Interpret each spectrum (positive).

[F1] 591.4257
{"MZ": [393.3524,411.3623,412.3658,413.3679,429.3731,430.3772,573.4184,589.4298,591.4259], "rel_int": [2,100,30,5,8,2,1,6,13], "annotation": ["","C29H47O+","","","C29H49O2+","","","","C35H59O7+ precursor"]}
Annotation?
Ion C35H59O7+, likely [M+H]+ of C35H58O7; structure open. Retention time: 7.1 min.
Chance of each structure for C35H58O7 [M+H]+: CCC(CCC(C)C1CCC2C3C(=O)C=C4CC(OC5OC(CO)C(O)C(O)C5O)CCC4(C)C3CCC12C)C(C)C (0.47); something else (0.53)

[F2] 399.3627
{"MZ": [81.0742,109.1015,119.0863,133.1003,159.1159,161.1318,163.1118,173.1309,175.1087,177.1233,213.1630,253.1915,268.2664,273.2520,381.3506,382.3537,397.3849,399.3633], "rel_int": [18,17,11,22,31,12,13,27,14,17,13,11,9,14,91,18,27,100], "annotation": ["","C8H13+","C9H11+","C10H13+","C12H15+","C12H17+","C11H15O+","","","","C16H21+","","","","C28H45+ (H2O lost)","","","C28H47O+ precursor"]}
Identity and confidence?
The ion is C28H47O+. Retention time: 8.1 min.
Chance of each structure for C28H46O [M+H]+: ergosta-5,7-dien-3betabeta-ol, CC(C)C(C)CCC(C)C1CCC2C3=CC=C4CC(O)CCC4(C)C3CCC21C (0.14); fecosterol, C=C(CCC(C)C1CCC2C3=C(CCC21C)C1(C)CCC(O)CC1CC3)C(C)C (0.11); 19-methyl-9,10-seco-5,7,10(19)-cholestatrien-3-ol, CC=C1CCC(O)CC1=CC=C1CCCC2(C)C1CCC2C(C)CCCC(C)C (0.07); something else (0.68)

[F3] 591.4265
{"MZ": [411.3622,412.3003,412.3660,413.3699,429.3738,430.3745,589.4309,591.4273], "rel_int": [100,1,30,5,7,2,4,12], "annotation": ["C29H47O+","","","","C29H49O2+","","","C35H59O7+ precursor"]}
What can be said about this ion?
Ion C35H59O7+, likely [M+H]+ of C35H58O7; structure open. Retention time: 7.2 min.
Chance of each structure for C35H58O7 [M+H]+: CCC(CCC(C)C1CCC2C3C(=O)C=C4CC(OC5OC(CO)C(O)C(O)C5O)CCC4(C)C3CCC12C)C(C)C (0.47); something else (0.53)

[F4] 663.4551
{"MZ": [117.0895,247.8344,251.0467,327.0771,365.1337,366.1419,383.1423,384.1459,439.2042,440.2104,495.2670,496.2671,551.3302,552.3362,607.3879,608.3896,661.4105,663.4595], "rel_int": [7,5,10,12,16,6,21,12,49,10,87,20,41,16,41,14,7,100], "annotation": ["","","","C18H16O4P+","","","C22H24O4P+","","C26H32O4P+","","C30H40O4P+","","C34H48O4P+","","C38H56O4P+ (C4H8 lost)","","","C42H64O4P+ precursor"]}
Annotation?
C42H63O4P, [M+H]+: Tris(2,4-di-tert-butylphenyl)phosphate or an isomer (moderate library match). CC(C)(C)c1ccc(OP(=O)(Oc2ccc(C(C)(C)C)cc2C(C)(C)C)Oc2ccc(C(C)(C)C)cc2C(C)(C)C)c(C(C)(C)C)c1. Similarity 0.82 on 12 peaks. Retention time: 10.2 min.

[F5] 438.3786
{"MZ": [85.1000,89.0597,99.1162,133.0862,134.0932,177.1119,183.2105,195.1221,221.1369,239.1499,240.1560,271.2645,315.2926,377.3243,421.3519,422.3524,423.3521,438.3794], "rel_int": [7,24,3,30,2,10,5,4,2,41,3,3,2,4,100,26,4,14], "annotation": ["","","","","","","C13H27+","C8H19O5+","","C10H23O6+","","","","C21H45O5+ (C2H7NO lost)","C23H49O6+ (NH3 lost)","","","C23H52NO6+ precursor"]}
Identity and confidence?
Ion C23H52NO6+, likely [M+NH4]+ of C23H48O6; structure open. Class: Organooxygen compounds. Retention time: 6.8 min.
Chance of each structure for C23H48O6 [M+NH4]+: 2-[2-[2-[2-(2-tridecoxyethoxy)ethoxy]ethoxy]ethoxy]ethanol, CCCCCCCCCCCCCOCCOCCOCCOCCOCCO (0.37); CCCCCCCCCCC(C)COCCOCCOCCOCCOCCO (in silico) (0.03); something else (0.60)

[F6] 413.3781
{"MZ": [95.0861,111.1165,121.1029,131.0844,133.1045,145.1028,147.1177,157.1014,159.1157,161.1328,173.1321,201.1617,215.1822,255.2111,287.2765,395.3676,396.3666,413.3795], "rel_int": [4,6,4,5,8,6,5,4,13,7,8,8,4,5,5,46,13,100], "annotation": ["C7H11+","C8H15+","","","","","C11H15+","C12H13+","","C12H17+","C13H17+","","","C19H27+","","C29H47+ (H2O lost)","","C29H49O+ precursor"]}
Identity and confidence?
The ion is C29H49O+. Class: Steroids and steroid derivatives. Retention time: 6.8 min.
Chance of each structure for C29H48O [M+H]+: CC(C)C(C=CCC1CCC2C3CC=C4CC(O)CCC4(C)C3CCC12C)C(C)C (0.11); CCC(CCC(C)C1CCC2C3CC=C4C=CCC(O)C4(C)C3CCC12C)C(C)C (0.04); something else (0.85)

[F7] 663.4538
{"MZ": [251.0473,307.1111,327.0761,328.0872,363.1660,383.1422,384.1424,385.1484,439.2036,440.2036,495.2655,496.2697,551.2322,551.3291,552.3330,607.3895,608.3958,663.4539], "rel_int": [9,4,16,3,2,35,6,4,46,12,73,20,3,47,15,31,11,100], "annotation": ["","","C18H16O4P+","","","C22H24O4P+","","","C26H32O4P+","","C30H40O4P+","","","C34H48O4P+","","C38H56O4P+ (C4H8 lost)","","C42H64O4P+ precursor"]}
What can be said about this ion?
[M+H]+, C42H63O4P, CC(C)(C)c1ccc(OP(=O)(Oc2ccc(C(C)(C)C)cc2C(C)(C)C)Oc2ccc(C(C)(C)C)cc2C(C)(C)C)c(C(C)(C)C)c1, Tris(2,4-di-tert-butylphenyl)phosphate [level 2]. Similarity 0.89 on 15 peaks. Retention time: 10.3 min.

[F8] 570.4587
{"MZ": [85.1016,89.0595,113.1321,127.1476,133.0856,134.0905,163.0757,177.1126,183.2107,221.1388,271.2611,283.1752,315.2907,371.2257,553.4304,554.4326,555.4363,570.4573], "rel_int": [4,22,1,2,18,1,2,9,3,3,2,1,3,9,45,15,3,100], "annotation": ["C6H13+","C4H9O2+","","","C6H13O3+","","C10H11O2+","C8H17O4+","C13H27+","C10H21O5+","","","","C16H35O9+","C29H61O9+ (NH3 lost)","","","C29H64NO9+ precursor"]}
Identity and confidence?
Ion C29H64NO9+, likely [M+NH4]+ of C29H60O9; structure open. Retention time: 6.7 min.
Chance of each structure for C29H60O9 [M+NH4]+: CCCCCCCCCCCCCOCCOCCOCCOCCOCCOCCOCCOCCO (0.33); CC(C)CCCCCCCCCCOCCOCCOCCOCCOCCOCCOCCOCCO (0.07); something else (0.60)

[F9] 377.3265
{"MZ": [85.1005,89.0598,97.1018,99.1172,107.0694,111.1159,113.1326,127.1476,133.0851,134.0897,141.1653,151.0946,177.1110,183.2099,195.1222,196.1258,227.2370,377.3261], "rel_int": [18,46,3,6,4,3,4,4,46,3,3,5,16,4,100,9,3,76], "annotation": ["C6H13+","","","C7H15+","","","C8H17+","","","","","","","C13H27+","C8H19O5+","","","C21H45O5+ precursor"]}
What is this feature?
Ion C21H45O5+, likely [M+H]+ of C21H44O5; structure open. Class: Organooxygen compounds. Retention time: 6.7 min.
Chance of each structure for C21H44O5 [M+H]+: 2-[2-[2-(2-tridecoxyethoxy)ethoxy]ethoxy]ethanol, CCCCCCCCCCCCCOCCOCCOCCOCCO (0.43); 2-[2-[2-[2-(11-methyldodecoxy)ethoxy]ethoxy]ethoxy]ethanol, CC(C)CCCCCCCCCCOCCOCCOCCOCCO (0.05); something else (0.52)

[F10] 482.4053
{"MZ": [85.1010,89.0598,99.1154,127.1485,133.0856,177.1124,183.2072,195.1236,221.1374,239.1489,271.2613,283.1752,284.1808,421.3590,465.3784,466.3817,467.3839,482.4046], "rel_int": [7,22,3,2,26,10,5,2,5,3,4,24,5,3,100,28,6,39], "annotation": ["C6H13+","","","","","","","","","","","C12H27O7+","","","C25H53O7+ (NH3 lost)","","","C25H56NO7+ precursor"]}
Identity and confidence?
Ion C25H56NO7+, likely [M+NH4]+ of C25H52O7; structure open. Retention time: 6.7 min.
Chance of each structure for C25H52O7 [M+NH4]+: CCCCCCCCCCCCCOCCOCCOCCOCCOCCOCCO (0.33); CC(C)CCCCCCCCCCOCCOCCOCCOCCOCCOCCO (0.15); something else (0.52)

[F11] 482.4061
{"MZ": [85.1007,89.0591,113.1327,133.0859,177.1117,183.2109,221.1386,227.2362,239.1493,271.2641,272.2676,283.1754,284.1778,315.2894,465.3792,466.3814,467.3860,482.4068], "rel_int": [4,18,2,21,14,4,4,2,2,5,1,28,4,3,100,29,6,45], "annotation": ["","","","","","","","","","","","C12H27O7+","","","C25H53O7+ (NH3 lost)","","","C25H56NO7+ precursor"]}
Best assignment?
Ion C25H56NO7+, likely [M+NH4]+ of C25H52O7; structure open. Class: Organooxygen compounds. Retention time: 6.8 min.
Chance of each structure for C25H52O7 [M+NH4]+: CCCCCCCCCCCCCOCCOCCOCCOCCOCCOCCO (0.33); CC(C)CCCCCCCCCCOCCOCCOCCOCCOCCOCCO (0.15); something else (0.52)

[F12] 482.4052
{"MZ": [85.1015,89.0592,99.1165,107.0722,113.1316,133.0856,177.1133,178.1168,183.2109,221.1369,239.1466,271.2629,283.1746,315.2898,465.3794,466.3833,467.3870,482.4054], "rel_int": [7,28,3,3,2,30,14,2,4,3,3,5,24,4,100,29,3,42], "annotation": ["C6H13+","","","","","","","","","","","","C12H27O7+","","C25H53O7+ (NH3 lost)","","","C25H56NO7+ precursor"]}
Which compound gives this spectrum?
Ion C25H56NO7+, likely [M+NH4]+ of C25H52O7; structure open. Retention time: 6.8 min.
Chance of each structure for C25H52O7 [M+NH4]+: CCCCCCCCCCCCCOCCOCCOCCOCCOCCOCCO (0.33); CC(C)CCCCCCCCCCOCCOCCOCCOCCOCCOCCO (0.15); something else (0.52)

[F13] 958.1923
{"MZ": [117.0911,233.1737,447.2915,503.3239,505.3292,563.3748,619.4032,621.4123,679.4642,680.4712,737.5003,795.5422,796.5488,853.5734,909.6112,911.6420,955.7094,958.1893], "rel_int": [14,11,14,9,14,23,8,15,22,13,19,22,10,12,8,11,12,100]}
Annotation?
No annotation. Retention time: 9.7 min.

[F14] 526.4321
{"MZ": [85.1015,89.0597,133.0854,177.1119,183.2109,221.1372,239.1477,271.2638,283.1738,315.2890,327.2019,328.2041,421.3573,465.3806,509.4052,510.4093,511.4110,526.4326], "rel_int": [5,18,23,14,5,5,2,5,2,4,20,4,2,3,94,30,6,100], "annotation": ["C6H13+","","","","C13H27+","","","C17H35O2+","","","C14H31O8+","","","","C27H57O8+ (NH3 lost)","","","C27H60NO8+ precursor"]}
What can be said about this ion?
Ion C27H60NO8+, likely [M+NH4]+ of C27H56O8; structure open. Retention time: 6.8 min.
Chance of each structure for C27H56O8 [M+NH4]+: CCCCCCCCCCCCCOCCOCCOCCOCCOCCOCCOCCO (0.23); CC(C)CCCCCCCCCCOCCOCCOCCOCCOCCOCCOCCO (0.16); something else (0.61)

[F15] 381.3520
{"MZ": [81.0703,95.0846,107.0850,117.0686,119.0854,131.0848,133.1014,135.1159,145.1012,147.1166,157.1026,159.1169,161.1308,173.1287,233.2258,241.1996,261.2567,381.3518], "rel_int": [10,4,3,3,3,5,11,3,13,6,3,14,3,4,3,3,3,100], "annotation": ["C6H9+","C7H11+","C8H11+","","C9H11+","C10H11+","C10H13+","C10H15+","C11H13+","C11H15+","","C12H15+","","","C17H29+","","C19H33+","C28H45+ precursor"]}
Annotation?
The ion is C28H45+. Retention time: 8.1 min.

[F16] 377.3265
{"MZ": [85.1011,89.0585,97.0998,99.1182,107.0710,113.1319,127.1480,133.0857,134.0871,141.1642,149.0607,151.0953,177.1106,183.2109,195.1222,196.1262,271.2638,377.3251], "rel_int": [19,64,5,5,8,7,11,41,3,4,4,10,18,12,100,8,4,81], "annotation": ["C6H13+","","","","C4H11O3+","C8H17+","C9H19+","","","C10H21+","","","","C13H27+","C8H19O5+","","C17H35O2+","C21H45O5+ precursor"]}
Best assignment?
Ion C21H45O5+, likely [M+H]+ of C21H44O5; structure open. Retention time: 6.7 min.
Chance of each structure for C21H44O5 [M+H]+: 2-[2-[2-(2-tridecoxyethoxy)ethoxy]ethoxy]ethanol, CCCCCCCCCCCCCOCCOCCOCCOCCO (0.43); 2-[2-[2-[2-(11-methyldodecoxy)ethoxy]ethoxy]ethoxy]ethanol, CC(C)CCCCCCCCCCOCCOCCOCCOCCO (0.05); something else (0.52)

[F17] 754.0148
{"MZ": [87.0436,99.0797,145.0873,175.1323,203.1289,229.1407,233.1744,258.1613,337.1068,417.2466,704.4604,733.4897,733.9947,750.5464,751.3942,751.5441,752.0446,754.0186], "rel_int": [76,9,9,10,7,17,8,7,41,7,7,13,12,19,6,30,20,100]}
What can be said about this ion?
Not annotated. Retention time: 8.7 min.

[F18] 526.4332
{"MZ": [85.1001,89.0599,90.0623,99.1163,133.0856,177.1119,183.2099,221.1408,271.2647,272.2697,315.2939,327.2003,328.2094,465.3795,509.4049,510.4082,511.4153,526.4309], "rel_int": [4,24,3,3,34,13,6,6,7,3,3,24,5,3,97,29,5,100], "annotation": ["","","","","","","C13H27+","","","","","C14H31O8+","","","C27H57O8+ (NH3 lost)","","","C27H60NO8+ precursor"]}
Which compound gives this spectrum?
Ion C27H60NO8+, likely [M+NH4]+ of C27H56O8; structure open. Retention time: 6.8 min.
Chance of each structure for C27H56O8 [M+NH4]+: CCCCCCCCCCCCCOCCOCCOCCOCCOCCOCCOCCO (0.23); CC(C)CCCCCCCCCCOCCOCCOCCOCCOCCOCCOCCO (0.16); something else (0.61)

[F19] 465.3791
{"MZ": [85.1004,89.0600,99.1158,113.1348,117.0894,133.0859,141.1629,177.1118,183.2103,195.1245,221.1369,271.2630,283.1744,284.1791,315.2894,421.3541,463.2075,465.3795], "rel_int": [18,100,7,4,6,93,5,38,13,8,8,17,76,9,6,7,4,85], "annotation": ["C6H13+","","C7H15+","","","","C10H21+","","C13H27+","","","C17H35O2+","C12H27O7+","","C19H39O3+","C23H49O6+ (C2H4O lost)","","C25H53O7+ precursor"]}
What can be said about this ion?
Ion C25H53O7+, likely [M+H]+ of C25H52O7; structure open. Retention time: 6.8 min.
Chance of each structure for C25H52O7 [M+H]+: CCCCCCCCCCCCCOCCOCCOCCOCCOCCOCCO (0.34); CC(C)CCCCCCCCCCOCCOCCOCCOCCOCCOCCO (0.13); something else (0.53)

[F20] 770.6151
{"MZ": [87.0440,99.0786,117.0900,157.1204,175.1316,215.1476,233.1743,250.2543,262.2523,263.2574,280.2643,291.2146,572.5425,590.5480,591.5521,752.6010,753.6019,767.5964], "rel_int": [11,12,15,16,10,10,9,10,100,22,18,12,25,36,17,56,21,9], "annotation": ["C4H7O2+","","C6H13O2+","","","","C12H25O4+","C17H32N+","C18H32N+","","C18H34NO+","","C38H70NO2+","C38H72NO3+","","C44H82NO8+ (H2O lost)","",""]}
What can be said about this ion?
Ion C44H84NO9+, likely [M+H]+ of C44H83NO9; structure open. Retention time: 9.6 min.

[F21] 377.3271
{"MZ": [85.1003,89.0591,99.1173,107.0703,113.1310,114.1414,127.1480,133.0856,134.0893,151.0970,177.1124,183.2095,195.1227,196.1279,227.2386,271.2645,289.2672,377.3264], "rel_int": [18,56,9,12,6,2,5,42,4,5,15,9,92,6,3,8,2,100], "annotation": ["C6H13+","","C7H15+","C4H11O3+","","","C9H19+","","","C6H15O4+","","","C8H19O5+","","","C17H35O2+","","C21H45O5+ precursor"]}
What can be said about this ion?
Ion C21H45O5+, likely [M+H]+ of C21H44O5; structure open. Retention time: 6.7 min.
Chance of each structure for C21H44O5 [M+H]+: 2-[2-[2-(2-tridecoxyethoxy)ethoxy]ethoxy]ethanol, CCCCCCCCCCCCCOCCOCCOCCOCCO (0.43); 2-[2-[2-[2-(11-methyldodecoxy)ethoxy]ethoxy]ethoxy]ethanol, CC(C)CCCCCCCCCCOCCOCCOCCOCCO (0.05); something else (0.52)

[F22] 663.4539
{"MZ": [147.1189,251.0460,307.1128,327.0768,328.0817,383.1400,384.1415,439.2038,440.2071,495.2667,496.2694,497.2675,551.3286,552.3376,607.3914,608.3953,609.3903,663.4554], "rel_int": [3,10,3,23,5,38,6,36,12,65,25,5,53,18,35,14,3,100], "annotation": ["","","","C18H16O4P+","","C22H24O4P+","","C26H32O4P+","","C30H40O4P+","","","C34H48O4P+","C34H49O4P+•","C38H56O4P+ (C4H8 lost)","","","C42H64O4P+ precursor"]}
Annotation?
Level 2: Tris(2,4-di-tert-butylphenyl)phosphate | C42H63O4P | [M+H]+ | CC(C)(C)c1ccc(OP(=O)(Oc2ccc(C(C)(C)C)cc2C(C)(C)C)Oc2ccc(C(C)(C)C)cc2C(C)(C)C)c(C(C)(C)C)c1. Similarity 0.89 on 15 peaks. Retention time: 10.3 min.

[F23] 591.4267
{"MZ": [123.1236,135.1135,145.0939,157.1036,159.1190,393.3551,394.3597,411.2948,411.3626,412.3047,412.3677,413.3755,429.3741,430.3779,573.4160,588.4482,589.4296,591.4291], "rel_int": [1,1,1,2,2,7,2,2,100,2,38,3,8,1,2,2,45,17], "annotation": ["","","","","","","","","C29H47O+","","","","C29H49O2+","","","","","C35H59O7+ precursor"]}
Which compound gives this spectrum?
Ion C35H59O7+, likely [M+H]+ of C35H58O7; structure open. Retention time: 7.1 min.
Chance of each structure for C35H58O7 [M+H]+: CCC(CCC(C)C1CCC2C3C(=O)C=C4CC(OC5OC(CO)C(O)C(O)C5O)CCC4(C)C3CCC12C)C(C)C (0.47); something else (0.53)

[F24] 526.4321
{"MZ": [85.1015,89.0593,113.1326,133.0857,134.0900,177.1123,183.2111,221.1387,227.2345,271.2663,283.1732,315.2890,327.2010,328.2052,509.4047,510.4102,511.4138,526.4312], "rel_int": [5,31,3,34,4,19,4,4,2,6,3,7,26,4,100,31,4,100], "annotation": ["C6H13+","","","","","","C13H27+","","","","","","C14H31O8+","","C27H57O8+ (NH3 lost)","","","C27H60NO8+ precursor"]}
Identity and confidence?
Ion C27H60NO8+, likely [M+NH4]+ of C27H56O8; structure open. Retention time: 6.8 min.
Chance of each structure for C27H56O8 [M+NH4]+: CCCCCCCCCCCCCOCCOCCOCCOCCOCCOCCOCCO (0.23); CC(C)CCCCCCCCCCOCCOCCOCCOCCOCCOCCOCCO (0.16); something else (0.61)

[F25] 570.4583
{"MZ": [85.1011,89.0598,99.1156,133.0860,177.1124,183.2131,221.1385,271.2646,283.1733,315.2929,327.1996,371.2288,372.2321,509.4050,553.4317,554.4333,555.4357,570.4584], "rel_int": [3,14,1,17,10,2,3,4,1,2,2,8,1,2,47,13,3,100], "annotation": ["C6H13+","C4H9O2+","","C6H13O3+","C8H17O4+","","C10H21O5+","C17H35O2+","","","","C16H35O9+","","","C29H61O9+ (NH3 lost)","","","C29H64NO9+ precursor"]}
Which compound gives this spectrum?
Ion C29H64NO9+, likely [M+NH4]+ of C29H60O9; structure open. Retention time: 6.8 min.
Chance of each structure for C29H60O9 [M+NH4]+: CCCCCCCCCCCCCOCCOCCOCCOCCOCCOCCOCCOCCO (0.33); CC(C)CCCCCCCCCCOCCOCCOCCOCCOCCOCCOCCOCCO (0.07); something else (0.60)

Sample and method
Source: Homo sapiens
MS platform: maXis
Preparation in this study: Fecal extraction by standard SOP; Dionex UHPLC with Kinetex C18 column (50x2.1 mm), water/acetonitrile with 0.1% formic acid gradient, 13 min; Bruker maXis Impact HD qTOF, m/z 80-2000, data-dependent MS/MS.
Run details: material: feces
Project: Danone fermentation study
Tags: fecal, fermentation, fermented foods
